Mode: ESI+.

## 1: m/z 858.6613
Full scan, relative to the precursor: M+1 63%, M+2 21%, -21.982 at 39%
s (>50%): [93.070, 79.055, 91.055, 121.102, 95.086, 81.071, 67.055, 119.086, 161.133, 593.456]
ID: Formula only (level 4): C55H84O6, [M+NH4]+. Retention time: 12.1 min.
Assigned peaks: 67.055: C5H7+; 79.055: C6H7+; 81.071: C6H9+; 91.055: C7H7+; 93.070: C7H9+; 95.086: C7H11+; 119.086: C9H11+; 121.102: C9H13+; 161.133: C12H17+

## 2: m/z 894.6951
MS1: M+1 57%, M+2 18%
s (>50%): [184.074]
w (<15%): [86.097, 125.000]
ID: Likely formula C52H96NO8P ([M+H]+, ion C52H97NO8P+). Likely class: Glycerophospholipids. Confidence 0.99. Retention time: 12.2 min.
Assigned peaks: 86.097: C5H12N+; 184.074: C5H15NO4P+

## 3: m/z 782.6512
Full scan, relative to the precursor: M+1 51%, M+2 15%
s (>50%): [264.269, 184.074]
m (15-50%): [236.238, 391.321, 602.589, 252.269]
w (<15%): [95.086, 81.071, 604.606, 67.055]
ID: hexosylceramide; HexCer 40:2;O2; C46H87NO8; [M+H]+. Sum composition; the individual chains are not resolved. Retention time: 12.1 min.
Assigned peaks: 67.055: C5H7+; 81.071: C6H9+; 95.086: C7H11+; 236.238: C16H30N+; 252.269: C17H34N+; 264.269: C18H34N+; 391.321: C25H43O3+; 602.589: C40H76NO2+; 604.606: C40H78NO2+

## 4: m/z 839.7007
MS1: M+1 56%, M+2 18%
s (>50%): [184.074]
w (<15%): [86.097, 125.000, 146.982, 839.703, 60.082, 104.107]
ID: Lipid: SM 44:3;O2 (C49H95N2O6P, [M+H]+). Only the total of carbons and double bonds is known. Retention time: 12.1 min.
Assigned peaks: 86.097: C5H12N+; 184.074: C5H15NO4P+; 839.703: C49H96N2O6P+ (precursor)

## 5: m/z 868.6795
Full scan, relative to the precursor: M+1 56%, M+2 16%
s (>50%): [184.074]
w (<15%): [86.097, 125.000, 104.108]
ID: Likely formula C50H94NO8P ([M+H]+, ion C50H95NO8P+). Likely class: Glycerophospholipids. Confidence 0.92. Retention time: 12.1 min.
Assigned peaks: 86.097: C5H12N+; 184.074: C5H15NO4P+

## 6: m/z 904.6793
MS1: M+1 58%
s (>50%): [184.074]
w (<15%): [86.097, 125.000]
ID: Likely formula C53H94NO8P ([M+H]+, ion C53H95NO8P+). Confidence 0.97. Retention time: 12.1 min.
Assigned peaks: 86.097: C5H12N+; 184.074: C5H15NO4P+

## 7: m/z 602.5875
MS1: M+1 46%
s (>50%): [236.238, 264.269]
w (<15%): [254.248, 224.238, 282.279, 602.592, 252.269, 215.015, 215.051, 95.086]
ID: The ion is C40H76NO2+. Confidence 1.00. Retention time: 12.1 min.
Assigned peaks: 224.238: C15H30N+; 236.238: C16H30N+; 252.269: C17H34N+; 254.248: C16H32NO+; 264.269: C18H34N+; 602.592: C40H76NO2+ (precursor)

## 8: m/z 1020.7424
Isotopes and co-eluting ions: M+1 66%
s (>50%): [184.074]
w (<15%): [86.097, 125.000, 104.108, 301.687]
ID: Lipid PC 54:11 (C62H102NO8P, [M+H]+); chains and positions are not fixed. Confidence 0.91. Retention time: 12.1 min.
Assigned peaks: 86.097: C5H12N+; 125.000: C2H6O4P+; 184.074: C5H15NO4P+

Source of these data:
Source: Danio rerio
MS platform: Thermo Q Exactive HF-X Orbitrap
Method: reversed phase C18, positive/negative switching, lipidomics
Genotype: wild type
Material: muscle
Time: 4 weeks
This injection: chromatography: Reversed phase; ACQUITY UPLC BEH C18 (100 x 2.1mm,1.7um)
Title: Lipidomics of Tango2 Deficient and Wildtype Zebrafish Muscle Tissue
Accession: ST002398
